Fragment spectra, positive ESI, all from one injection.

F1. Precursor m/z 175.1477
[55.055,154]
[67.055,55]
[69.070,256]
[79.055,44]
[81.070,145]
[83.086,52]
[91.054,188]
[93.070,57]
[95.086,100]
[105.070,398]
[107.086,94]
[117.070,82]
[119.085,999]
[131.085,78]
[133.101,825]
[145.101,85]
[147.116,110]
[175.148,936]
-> Ion formula C13H19+; adduct and structure open. Energy setting: 27.5.
Fragment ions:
- 175.148: C13H19+ precursor
- 147.116: C11H15+ (C2H4 lost)
- 145.101: C11H13+ (C2H6 lost)
- 133.101: C10H13+ (C3H6 lost)
- 131.085: C10H11+ (C3H8 lost)
- 119.085: C9H11+ (C4H8 lost)
- 117.070: C9H9+ (C4H10 lost)
- 107.086: C8H11+ (C5H8 lost)
- 105.070: C8H9+ (C5H10 lost)
- 95.086: C7H11+ (C6H8 lost)
- 93.070: C7H9+ (C6H10 lost)
- 91.054: C7H7+ (C6H12 lost)
- 83.086: C6H11+ (C7H8 lost)
- 81.070: C6H9+ (C7H10 lost)
- 79.055: C6H7+ (C7H12 lost)
- 69.070: C5H9+
- 67.055: C5H7+
- 55.055: C4H7+
Structure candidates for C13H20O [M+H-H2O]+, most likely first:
- 2,5,5-trimethyl-1,3,6,7-tetrahydronaphthalen-2-ol, CC1(O)CC=C2C(=CCCC2(C)C)C1 (12%)
- CC1=CC2=CC(O)CC(C)(C)C2CC1 (in silico) (3%)
- something else (85%)

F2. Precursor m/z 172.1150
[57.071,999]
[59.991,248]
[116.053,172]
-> C9H18NS+; most likely C9H17NS as [M+H]+. No structure assigned. Energy setting: 27.5.
Fragment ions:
- 116.053: C5H10NS+ (C4H8 lost)
- 59.991: CH2NS+
- 57.071: C4H9+
Structure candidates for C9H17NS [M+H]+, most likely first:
- 1-isothiocyanato-2,4,4-trimethylpentane, CC(CN=C=S)CC(C)(C)C (15%)
- CC(C)CCCCCN=C=S (in silico) (7%)
- 1-isothiocyanatooctane, CCCCCCCCN=C=S (5%)
- something else (73%)

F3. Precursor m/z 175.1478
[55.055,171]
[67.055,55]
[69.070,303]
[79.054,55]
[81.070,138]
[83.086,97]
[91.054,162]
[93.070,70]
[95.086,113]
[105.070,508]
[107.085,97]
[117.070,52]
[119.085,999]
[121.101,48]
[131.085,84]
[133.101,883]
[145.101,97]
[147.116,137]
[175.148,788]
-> Ion formula C13H19+; adduct and structure open. Energy setting: 27.5.
Fragment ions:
- 175.148: C13H19+ precursor
- 147.116: C11H15+ (C2H4 lost)
- 145.101: C11H13+ (C2H6 lost)
- 133.101: C10H13+ (C3H6 lost)
- 131.085: C10H11+ (C3H8 lost)
- 121.101: C9H13+ (C4H6 lost)
- 119.085: C9H11+ (C4H8 lost)
- 117.070: C9H9+ (C4H10 lost)
- 107.085: C8H11+ (C5H8 lost)
- 105.070: C8H9+ (C5H10 lost)
- 95.086: C7H11+ (C6H8 lost)
- 93.070: C7H9+ (C6H10 lost)
- 91.054: C7H7+ (C6H12 lost)
- 83.086: C6H11+ (C7H8 lost)
- 81.070: C6H9+ (C7H10 lost)
- 79.054: C6H7+ (C7H12 lost)
- 69.070: C5H9+
- 67.055: C5H7+
- 55.055: C4H7+
Structure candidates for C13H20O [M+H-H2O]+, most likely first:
- 2,5,5-trimethyl-1,3,6,7-tetrahydronaphthalen-2-ol, CC1(O)CC=C2C(=CCCC2(C)C)C1 (12%)
- CC1=CC2=CC(O)CC(C)(C)C2CC1 (in silico) (3%)
- something else (85%)

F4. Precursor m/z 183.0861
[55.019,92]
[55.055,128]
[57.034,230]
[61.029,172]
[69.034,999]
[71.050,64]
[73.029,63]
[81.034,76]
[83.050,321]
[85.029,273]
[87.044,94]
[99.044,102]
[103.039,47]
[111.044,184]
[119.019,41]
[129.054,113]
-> [M+H]+ of C6H14O6. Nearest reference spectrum Mannitol, OCC(O)C(O)C(O)C(O)CO; the fit is partial, so an isomer is as likely. Energy setting: 27.5.
Fragment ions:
- 129.054: C6H9O3+ (3 H2O lost)
- 111.044: C6H7O2+ (H8O4 lost)
- 103.039: C4H7O3+ (C2H8O3 lost)
- 99.044: C5H7O2+ (CH8O4 lost)
- 87.044: C4H7O2+ (C2H8O4 lost)
- 85.029: C4H5O2+ (C2H10O4 lost)
- 83.050: C5H7O+
- 81.034: C5H5O+
- 73.029: C3H5O2+
- 71.050: C4H7O+
- 69.034: C4H5O+
- 61.029: C2H5O2+
- 57.034: C3H5O+
- 55.055: C4H7+
- 55.019: C3H3O+

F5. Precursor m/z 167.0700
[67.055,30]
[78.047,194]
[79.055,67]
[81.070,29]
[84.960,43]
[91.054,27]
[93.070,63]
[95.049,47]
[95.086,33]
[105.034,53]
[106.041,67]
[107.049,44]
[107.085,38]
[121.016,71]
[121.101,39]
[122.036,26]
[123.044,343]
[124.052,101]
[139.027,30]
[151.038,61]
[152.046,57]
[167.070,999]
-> Ion formula C9H11O3+; adduct and structure open. Energy setting: 27.5.
Fragment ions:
- 167.070: C9H11O3+ precursor
- 152.046: C8H8O3+•
- 151.038: C8H7O3+ (CH4 lost)
- 124.052: C7H8O2+•
- 123.044: C7H7O2+ (C2H4O lost)
- 107.049: C7H7O+ (C2H4O2 lost)
- 106.041: C7H6O+•
- 105.034: C7H5O+ (C2H6O2 lost)
- 95.086: C7H11+ (C2O3 lost)
- 95.049: C6H7O+ (C3H4O2 lost)
- 93.070: C7H9+ (C2H2O3 lost)
- 91.054: C7H7+ (C2H4O3 lost)
- 81.070: C6H9+ (C3H2O3 lost)
- 79.055: C6H7+ (C3H4O3 lost)
- 78.047: C6H6+•
- 67.055: C5H7+
Structure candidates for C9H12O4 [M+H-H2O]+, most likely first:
- COc1cc(CO)cc(OC)c1O (29%)
- something else (71%)

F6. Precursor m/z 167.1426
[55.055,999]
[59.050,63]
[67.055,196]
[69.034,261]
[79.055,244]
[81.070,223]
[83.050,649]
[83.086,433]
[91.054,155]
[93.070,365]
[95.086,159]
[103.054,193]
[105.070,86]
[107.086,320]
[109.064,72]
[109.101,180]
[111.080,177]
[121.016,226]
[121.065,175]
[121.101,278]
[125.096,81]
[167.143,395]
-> C11H19O+; most likely C11H18O as [M+H]+. No structure assigned. Energy setting: 27.5.
Fragment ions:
- 167.143: C11H19O+ precursor
- 125.096: C8H13O+ (C3H6 lost)
- 121.101: C9H13+ (C2H6O lost)
- 111.080: C7H11O+ (C4H8 lost)
- 109.101: C8H13+ (C3H6O lost)
- 109.064: C7H9O+ (C4H10 lost)
- 107.086: C8H11+ (C3H8O lost)
- 105.070: C8H9+ (C3H10O lost)
- 95.086: C7H11+ (C4H8O lost)
- 93.070: C7H9+ (C4H10O lost)
- 91.054: C7H7+ (C4H12O lost)
- 83.086: C6H11+ (C5H8O lost)
- 83.050: C5H7O+ (C6H12 lost)
- 81.070: C6H9+ (C5H10O lost)
- 79.055: C6H7+ (C5H12O lost)
- 69.034: C4H5O+ (C7H14 lost)
- 67.055: C5H7+
- 59.050: C3H7O+
- 55.055: C4H7+

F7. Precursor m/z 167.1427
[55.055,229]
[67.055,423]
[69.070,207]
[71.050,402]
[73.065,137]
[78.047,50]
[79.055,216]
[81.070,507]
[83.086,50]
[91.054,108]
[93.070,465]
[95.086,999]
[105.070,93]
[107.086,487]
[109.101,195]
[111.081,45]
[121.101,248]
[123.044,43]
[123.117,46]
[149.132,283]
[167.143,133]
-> C11H19O+; most likely C11H18O as [M+H]+. No structure assigned. Energy setting: 27.5.
Fragment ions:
- 167.143: C11H19O+ precursor
- 149.132: C11H17+ (H2O lost)
- 123.117: C9H15+ (C2H4O lost)
- 121.101: C9H13+ (C2H6O lost)
- 111.081: C7H11O+ (C4H8 lost)
- 109.101: C8H13+ (C3H6O lost)
- 107.086: C8H11+ (C3H8O lost)
- 105.070: C8H9+ (C3H10O lost)
- 95.086: C7H11+ (C4H8O lost)
- 93.070: C7H9+ (C4H10O lost)
- 91.054: C7H7+ (C4H12O lost)
- 83.086: C6H11+ (C5H8O lost)
- 81.070: C6H9+ (C5H10O lost)
- 79.055: C6H7+ (C5H12O lost)
- 73.065: C4H9O+ (C7H10 lost)
- 71.050: C4H7O+ (C7H12 lost)
- 69.070: C5H9+ (C6H10O lost)
- 67.055: C5H7+
- 55.055: C4H7+
Structure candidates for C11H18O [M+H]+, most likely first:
- 2-(4-methylcyclohex-3-en-1-yl)but-3-en-2-ol, C=CC(C)(O)C1CC=C(C)CC1 (25%)
- Nopol, CC1(C)C2CC=C(CCO)C1C2 (5%)
- something else (70%)

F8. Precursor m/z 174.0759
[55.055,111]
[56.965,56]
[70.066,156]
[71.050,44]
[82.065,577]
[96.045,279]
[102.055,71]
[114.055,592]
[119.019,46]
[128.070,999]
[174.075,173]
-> C7H12NO4+; most likely C7H11NO4 as [M+H]+. No structure assigned. Energy setting: 27.5.
Fragment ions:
- 174.075: C7H12NO4+ precursor
- 128.070: C6H10NO2+ (CH2O2 lost)
- 114.055: C5H8NO2+ (C2H4O2 lost)
- 102.055: C4H8NO2+ (C3H4O2 lost)
- 96.045: C5H6NO+ (C2H6O3 lost)
- 82.065: C5H8N+ (C2H4O4 lost)
- 71.050: C4H7O+
- 70.066: C4H8N+
- 55.055: C4H7+

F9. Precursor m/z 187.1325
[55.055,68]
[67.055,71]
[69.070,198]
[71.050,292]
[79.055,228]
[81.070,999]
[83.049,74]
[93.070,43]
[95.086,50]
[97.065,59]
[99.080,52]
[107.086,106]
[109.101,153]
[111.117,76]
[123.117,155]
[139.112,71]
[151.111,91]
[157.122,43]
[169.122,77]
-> Ion formula C10H19O3+; adduct and structure open. Energy setting: 27.5.
Fragment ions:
- 169.122: C10H17O2+ (H2O lost)
- 157.122: C9H17O2+ (CH2O lost)
- 151.111: C10H15O+ (2 H2O lost)
- 139.112: C9H15O+ (CH4O2 lost)
- 123.117: C9H15+ (CH2O2 + H2O lost)
- 111.117: C8H15+ (C2H4O3 lost)
- 109.101: C8H13+ (C2H6O3 lost)
- 107.086: C8H11+ (C2H8O3 lost)
- 99.080: C6H11O+ (C4H8O2 lost)
- 97.065: C6H9O+ (C4H10O2 lost)
- 95.086: C7H11+ (C3H8O3 lost)
- 93.070: C7H9+ (C3H10O3 lost)
- 83.049: C5H7O+
- 81.070: C6H9+
- 79.055: C6H7+
- 71.050: C4H7O+
- 69.070: C5H9+
- 67.055: C5H7+
- 55.055: C4H7+

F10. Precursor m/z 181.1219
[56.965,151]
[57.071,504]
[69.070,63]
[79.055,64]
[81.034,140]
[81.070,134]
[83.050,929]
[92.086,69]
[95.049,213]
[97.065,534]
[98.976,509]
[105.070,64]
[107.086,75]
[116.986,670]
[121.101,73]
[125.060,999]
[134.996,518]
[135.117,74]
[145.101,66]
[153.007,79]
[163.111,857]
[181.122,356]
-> Ion formula C11H17O2+; adduct and structure open. Energy setting: 27.5.
Fragment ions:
- 181.122: C11H17O2+ precursor
- 163.111: C11H15O+ (H2O lost)
- 145.101: C11H13+ (2 H2O lost)
- 135.117: C10H15+ (CH2O2 lost)
- 125.060: C7H9O2+ (C4H8 lost)
- 121.101: C9H13+ (C2H4O2 lost)
- 107.086: C8H11+ (C3H6O2 lost)
- 105.070: C8H9+ (C3H8O2 lost)
- 97.065: C6H9O+ (C5H8O lost)
- 95.049: C6H7O+ (C5H10O lost)
- 83.050: C5H7O+ (C6H10O lost)
- 81.070: C6H9+
- 81.034: C5H5O+
- 79.055: C6H7+
- 69.070: C5H9+
- 57.071: C4H9+

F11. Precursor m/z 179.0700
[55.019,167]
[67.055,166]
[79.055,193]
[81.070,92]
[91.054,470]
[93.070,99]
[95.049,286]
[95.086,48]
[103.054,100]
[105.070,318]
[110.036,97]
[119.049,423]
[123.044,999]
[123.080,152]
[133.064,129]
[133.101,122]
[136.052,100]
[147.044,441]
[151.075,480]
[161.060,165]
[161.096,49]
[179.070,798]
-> C10H11O3+; most likely C10H10O3 as [M+H]+. No structure assigned. Energy setting: 27.5.
Fragment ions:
- 179.070: C10H11O3+ precursor
- 161.060: C10H9O2+ (H2O lost)
- 151.075: C9H11O2+ (CO lost)
- 147.044: C9H7O2+ (CH4O lost)
- 136.052: C8H8O2+•
- 133.064: C9H9O+ (CH2O2 lost)
- 123.080: C8H11O+ (C2O2 lost)
- 123.044: C7H7O2+ (C3H4O lost)
- 119.049: C8H7O+ (C2H4O2 lost)
- 105.070: C8H9+ (C2H2O3 lost)
- 103.054: C8H7+ (C2H4O3 lost)
- 95.086: C7H11+ (C3O3 lost)
- 95.049: C6H7O+ (C4H4O2 lost)
- 93.070: C7H9+ (C3H2O3 lost)
- 91.054: C7H7+ (C3H4O3 lost)
- 81.070: C6H9+ (C4H2O3 lost)
- 79.055: C6H7+
- 67.055: C5H7+
- 55.019: C3H3O+

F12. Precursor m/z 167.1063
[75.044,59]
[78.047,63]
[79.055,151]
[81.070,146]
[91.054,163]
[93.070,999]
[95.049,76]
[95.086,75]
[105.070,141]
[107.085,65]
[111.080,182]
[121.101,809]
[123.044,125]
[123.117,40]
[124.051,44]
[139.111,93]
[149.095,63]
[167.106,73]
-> C10H15O2+; most likely C10H14O2 as [M+H]+. No structure assigned. Energy setting: 27.5.
Fragment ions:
- 167.106: C10H15O2+ precursor
- 149.095: C10H13O+ (H2O lost)
- 139.111: C9H15O+ (CO lost)
- 123.117: C9H15+ (CO2 lost)
- 123.044: C7H7O2+ (C3H8 lost)
- 121.101: C9H13+ (CH2O2 lost)
- 111.080: C7H11O+ (C3H4O lost)
- 107.085: C8H11+ (C2H4O2 lost)
- 105.070: C8H9+ (C2H6O2 lost)
- 95.086: C7H11+ (C3H4O2 lost)
- 95.049: C6H7O+ (C4H8O lost)
- 93.070: C7H9+ (C3H6O2 lost)
- 91.054: C7H7+ (C3H8O2 lost)
- 81.070: C6H9+ (C4H6O2 lost)
- 79.055: C6H7+ (C4H8O2 lost)
- 75.044: C3H7O2+ (C7H8 lost)
Structure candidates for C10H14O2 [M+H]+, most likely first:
- Nepetalactone, CC1=COC(=O)C2C(C)CCC12 (8%)
- 3-propan-2-ylidene-5-prop-1-en-2-yloxolan-2-one, C=C(C)C1CC(=C(C)C)C(=O)O1 (8%)
- Mintlactone, CC1=C2CCC(C)CC2OC1=O (4%)
- 2,4-dimethyl-3-(2-methylprop-1-enyl)-2H-furan-5-one, CC(C)=CC1=C(C)C(=O)OC1C (4%)
- something else (76%)

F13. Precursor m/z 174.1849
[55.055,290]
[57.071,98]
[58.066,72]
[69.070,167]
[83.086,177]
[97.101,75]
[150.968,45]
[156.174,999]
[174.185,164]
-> C10H24NO+; most likely C10H23NO as [M+H]+. No structure assigned. Energy setting: 27.5.
Fragment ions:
- 174.185: C10H24NO+ precursor
- 156.174: C10H22N+ (H2O lost)
- 97.101: C7H13+ (C3H11NO lost)
- 83.086: C6H11+ (C4H13NO lost)
- 69.070: C5H9+
- 58.066: C3H8N+
- 57.071: C4H9+
- 55.055: C4H7+

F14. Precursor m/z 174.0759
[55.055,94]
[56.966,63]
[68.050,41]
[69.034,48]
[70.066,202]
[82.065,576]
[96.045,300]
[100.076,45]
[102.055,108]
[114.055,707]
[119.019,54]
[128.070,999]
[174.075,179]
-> C7H12NO4+; most likely C7H11NO4 as [M+H]+. No structure assigned. Energy setting: 27.5.
Fragment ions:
- 174.075: C7H12NO4+ precursor
- 128.070: C6H10NO2+ (CH2O2 lost)
- 114.055: C5H8NO2+ (C2H4O2 lost)
- 102.055: C4H8NO2+ (C3H4O2 lost)
- 100.076: C5H10NO+ (C2H2O3 lost)
- 96.045: C5H6NO+ (C2H6O3 lost)
- 82.065: C5H8N+ (C2H4O4 lost)
- 70.066: C4H8N+
- 69.034: C4H5O+
- 68.050: C4H6N+
- 55.055: C4H7+

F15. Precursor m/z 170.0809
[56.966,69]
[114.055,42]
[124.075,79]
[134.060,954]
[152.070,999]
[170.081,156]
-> Level 2: pyridoxine | C8H11NO3 | [M+H]+ | Cc1ncc(CO)c(CO)c1O. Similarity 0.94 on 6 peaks. Energy setting: 27.5.
Fragment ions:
- 170.081: C8H12NO3+ precursor
- 152.070: C8H10NO2+ (H2O lost)
- 134.060: C8H8NO+ (2 H2O lost)
- 124.075: C7H10NO+ (CH2O2 lost)

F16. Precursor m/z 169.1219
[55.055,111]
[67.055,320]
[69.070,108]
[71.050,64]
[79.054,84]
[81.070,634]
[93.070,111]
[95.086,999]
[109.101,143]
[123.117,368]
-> Ion formula C10H17O2+; adduct and structure open. Energy setting: 27.5.
Fragment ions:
- 123.117: C9H15+ (CH2O2 lost)
- 109.101: C8H13+ (C2H4O2 lost)
- 95.086: C7H11+ (C3H6O2 lost)
- 93.070: C7H9+ (C3H8O2 lost)
- 81.070: C6H9+ (C4H8O2 lost)
- 79.054: C6H7+ (C4H10O2 lost)
- 71.050: C4H7O+ (C6H10O lost)
- 69.070: C5H9+
- 67.055: C5H7+
- 55.055: C4H7+

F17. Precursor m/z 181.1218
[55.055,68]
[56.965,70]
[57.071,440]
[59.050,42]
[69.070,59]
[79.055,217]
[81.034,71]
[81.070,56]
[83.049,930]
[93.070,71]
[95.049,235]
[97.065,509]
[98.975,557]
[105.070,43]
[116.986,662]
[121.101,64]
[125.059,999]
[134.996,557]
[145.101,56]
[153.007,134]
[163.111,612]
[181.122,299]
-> C11H17O2+; most likely C11H16O2 as [M+H]+. No structure assigned. Energy setting: 27.5.
Fragment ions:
- 181.122: C11H17O2+ precursor
- 163.111: C11H15O+ (H2O lost)
- 145.101: C11H13+ (2 H2O lost)
- 125.059: C7H9O2+ (C4H8 lost)
- 121.101: C9H13+ (C2H4O2 lost)
- 105.070: C8H9+ (C3H8O2 lost)
- 97.065: C6H9O+ (C5H8O lost)
- 95.049: C6H7O+ (C5H10O lost)
- 93.070: C7H9+ (C4H8O2 lost)
- 83.049: C5H7O+ (C6H10O lost)
- 81.070: C6H9+
- 81.034: C5H5O+
- 79.055: C6H7+
- 69.070: C5H9+
- 59.050: C3H7O+
- 57.071: C4H9+
- 55.055: C4H7+

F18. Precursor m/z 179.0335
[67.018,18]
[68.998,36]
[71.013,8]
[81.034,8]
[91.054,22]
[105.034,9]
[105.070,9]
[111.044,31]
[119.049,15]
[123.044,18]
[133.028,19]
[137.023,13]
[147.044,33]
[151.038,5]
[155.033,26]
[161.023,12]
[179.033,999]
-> C9H7O4+; most likely C9H6O4 as [M+H]+. No structure assigned. Energy setting: 27.5.
Fragment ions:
- 179.033: C9H7O4+ precursor
- 161.023: C9H5O3+ (H2O lost)
- 151.038: C8H7O3+ (CO lost)
- 137.023: C7H5O3+ (C2H2O lost)
- 133.028: C8H5O2+ (CH2O2 lost)
- 123.044: C7H7O2+ (C2O2 lost)
- 105.034: C7H5O+ (C2H2O3 lost)
- 91.054: C7H7+ (C2O4 lost)
- 81.034: C5H5O+ (C4H2O3 lost)
- 71.013: C3H3O2+
- 68.998: C3HO2+
- 67.018: C4H3O+
Structure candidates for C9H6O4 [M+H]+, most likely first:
- 5,7-Dihydroxychromone, O=c1ccoc2cc(O)cc(O)c12 (20%)
- 6,8-dihydroxychromen-4-one, O=c1ccoc2c(O)cc(O)cc12 (3%)
- something else (77%)

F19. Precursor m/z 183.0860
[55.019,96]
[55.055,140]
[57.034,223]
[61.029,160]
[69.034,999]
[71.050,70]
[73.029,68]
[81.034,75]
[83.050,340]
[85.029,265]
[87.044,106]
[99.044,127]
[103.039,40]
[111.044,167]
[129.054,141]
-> Tentative: Mannitol (C6H14O6, [M+H]+), OCC(O)C(O)C(O)C(O)CO, or a close isomer. Energy setting: 27.5.
Fragment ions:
- 129.054: C6H9O3+ (3 H2O lost)
- 111.044: C6H7O2+ (H8O4 lost)
- 103.039: C4H7O3+ (C2H8O3 lost)
- 99.044: C5H7O2+ (CH8O4 lost)
- 87.044: C4H7O2+ (C2H8O4 lost)
- 85.029: C4H5O2+ (C2H10O4 lost)
- 83.050: C5H7O+
- 81.034: C5H5O+
- 73.029: C3H5O2+
- 71.050: C4H7O+
- 69.034: C4H5O+
- 61.029: C2H5O2+
- 57.034: C3H5O+
- 55.055: C4H7+
- 55.019: C3H3O+

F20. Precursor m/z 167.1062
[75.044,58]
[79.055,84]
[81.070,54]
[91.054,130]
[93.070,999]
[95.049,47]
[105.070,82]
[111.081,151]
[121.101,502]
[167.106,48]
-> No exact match. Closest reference: 3-hydroxy-4,6-nonadienoic acid, CCC=CC=CC(O)CC(=O)O ([M+H-H2O]+ 153.0910), shifted by +14.0157 (+CH2). Ion formula C10H15O2+. Reads as one more CH2 (methylated form or homolog). The scaffold is a hypothesis. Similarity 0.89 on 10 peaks. Energy setting: 27.5.
Fragment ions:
- 167.106: C10H15O2+ precursor
- 121.101: C9H13+ (CH2O2 lost)
- 111.081: C7H11O+ (C3H4O lost)
- 105.070: C8H9+ (C2H6O2 lost)
- 95.049: C6H7O+ (C4H8O lost)
- 93.070: C7H9+ (C3H6O2 lost)
- 91.054: C7H7+ (C3H8O2 lost)
- 81.070: C6H9+ (C4H6O2 lost)
- 79.055: C6H7+ (C4H8O2 lost)
- 75.044: C3H7O2+ (C7H8 lost)

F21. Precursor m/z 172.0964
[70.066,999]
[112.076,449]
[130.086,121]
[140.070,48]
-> Ion formula C8H14NO3+; adduct and structure open. Energy setting: 27.5.
Fragment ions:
- 140.070: C7H10NO2+ (CH4O lost)
- 130.086: C6H12NO2+ (C2H2O lost)
- 112.076: C6H10NO+ (C2H4O2 lost)
- 70.066: C4H8N+

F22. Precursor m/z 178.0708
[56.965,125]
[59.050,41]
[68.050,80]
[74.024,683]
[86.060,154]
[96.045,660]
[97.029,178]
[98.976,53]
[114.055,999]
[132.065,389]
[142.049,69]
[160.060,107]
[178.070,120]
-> Ion formula C6H12NO5+; adduct and structure open. Energy setting: 27.5.
Fragment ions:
- 178.070: C6H12NO5+ precursor
- 160.060: C6H10NO4+ (H2O lost)
- 142.049: C6H8NO3+ (2 H2O lost)
- 132.065: C5H10NO3+ (CH2O2 lost)
- 114.055: C5H8NO2+ (CH2O2 + H2O lost)
- 97.029: C5H5O2+ (CH7NO3 lost)
- 96.045: C5H6NO+ (CH6O4 lost)
- 86.060: C4H8NO+ (C2H4O4 lost)
- 74.024: C2H4NO2+
- 68.050: C4H6N+
- 59.050: C3H7O+

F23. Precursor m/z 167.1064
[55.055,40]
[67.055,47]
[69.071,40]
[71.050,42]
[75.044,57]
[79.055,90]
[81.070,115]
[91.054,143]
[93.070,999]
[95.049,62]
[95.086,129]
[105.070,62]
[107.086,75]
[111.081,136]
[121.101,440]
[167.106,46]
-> C10H15O2+; most likely C10H14O2 as [M+H]+. No structure assigned. Energy setting: 27.5.
Fragment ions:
- 167.106: C10H15O2+ precursor
- 121.101: C9H13+ (CH2O2 lost)
- 111.081: C7H11O+ (C3H4O lost)
- 107.086: C8H11+ (C2H4O2 lost)
- 105.070: C8H9+ (C2H6O2 lost)
- 95.086: C7H11+ (C3H4O2 lost)
- 95.049: C6H7O+ (C4H8O lost)
- 93.070: C7H9+ (C3H6O2 lost)
- 91.054: C7H7+ (C3H8O2 lost)
- 81.070: C6H9+ (C4H6O2 lost)
- 79.055: C6H7+ (C4H8O2 lost)
- 75.044: C3H7O2+ (C7H8 lost)
- 71.050: C4H7O+ (C6H8O lost)
- 69.071: C5H9+ (C5H6O2 lost)
- 67.055: C5H7+
- 55.055: C4H7+
Structure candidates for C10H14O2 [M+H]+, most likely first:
- Nepetalactone, CC1=COC(=O)C2C(C)CCC12 (7%)
- 3-propan-2-ylidene-5-prop-1-en-2-yloxolan-2-one, C=C(C)C1CC(=C(C)C)C(=O)O1 (7%)
- Mintlactone, CC1=C2CCC(C)CC2OC1=O (4%)
- 2,4-dimethyl-3-(2-methylprop-1-enyl)-2H-furan-5-one, CC(C)=CC1=C(C)C(=O)OC1C (4%)
- something else (78%)

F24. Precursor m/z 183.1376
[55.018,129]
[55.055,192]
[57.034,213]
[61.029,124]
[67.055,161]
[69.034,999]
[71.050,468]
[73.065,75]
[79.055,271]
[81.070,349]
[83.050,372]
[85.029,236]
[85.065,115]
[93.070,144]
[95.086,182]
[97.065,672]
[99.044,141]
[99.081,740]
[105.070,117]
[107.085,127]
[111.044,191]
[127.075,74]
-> Ion formula C11H19O2+; adduct and structure open. Energy setting: 27.5.
Fragment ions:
- 127.075: C7H11O2+ (C4H8 lost)
- 111.044: C6H7O2+ (C5H12 lost)
- 107.085: C8H11+ (C3H8O2 lost)
- 105.070: C8H9+ (C3H10O2 lost)
- 99.081: C6H11O+ (C5H8O lost)
- 99.044: C5H7O2+ (C6H12 lost)
- 97.065: C6H9O+ (C5H10O lost)
- 95.086: C7H11+ (C4H8O2 lost)
- 93.070: C7H9+ (C4H10O2 lost)
- 85.065: C5H9O+ (C6H10O lost)
- 85.029: C4H5O2+ (C7H14 lost)
- 83.050: C5H7O+
- 81.070: C6H9+
- 79.055: C6H7+
- 73.065: C4H9O+
- 71.050: C4H7O+
- 69.034: C4H5O+
- 67.055: C5H7+
- 61.029: C2H5O2+
- 57.034: C3H5O+
- 55.055: C4H7+
- 55.018: C3H3O+

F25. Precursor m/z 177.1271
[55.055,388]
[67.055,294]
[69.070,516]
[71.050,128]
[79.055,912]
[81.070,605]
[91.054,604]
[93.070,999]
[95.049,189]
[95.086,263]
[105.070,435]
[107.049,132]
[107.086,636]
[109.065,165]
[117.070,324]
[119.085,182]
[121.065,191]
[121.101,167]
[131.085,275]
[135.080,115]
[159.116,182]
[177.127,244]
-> Ion formula C12H17O+; adduct and structure open. Energy setting: 27.5.
Fragment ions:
- 177.127: C12H17O+ precursor
- 159.116: C12H15+ (H2O lost)
- 135.080: C9H11O+ (C3H6 lost)
- 131.085: C10H11+ (C2H6O lost)
- 121.101: C9H13+ (C3H4O lost)
- 121.065: C8H9O+ (C4H8 lost)
- 119.085: C9H11+ (C3H6O lost)
- 117.070: C9H9+ (C3H8O lost)
- 109.065: C7H9O+ (C5H8 lost)
- 107.086: C8H11+ (C4H6O lost)
- 107.049: C7H7O+ (C5H10 lost)
- 105.070: C8H9+ (C4H8O lost)
- 95.086: C7H11+ (C5H6O lost)
- 95.049: C6H7O+ (C6H10 lost)
- 93.070: C7H9+ (C5H8O lost)
- 91.054: C7H7+ (C5H10O lost)
- 81.070: C6H9+ (C6H8O lost)
- 79.055: C6H7+ (C6H10O lost)
- 71.050: C4H7O+
- 69.070: C5H9+
- 67.055: C5H7+
- 55.055: C4H7+

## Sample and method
Species named by the depositors: Nerium oleander
MS platform: Q Exactive
Title: Reference metabolome of Nerium oleander, several tissues, redundant spectra removed
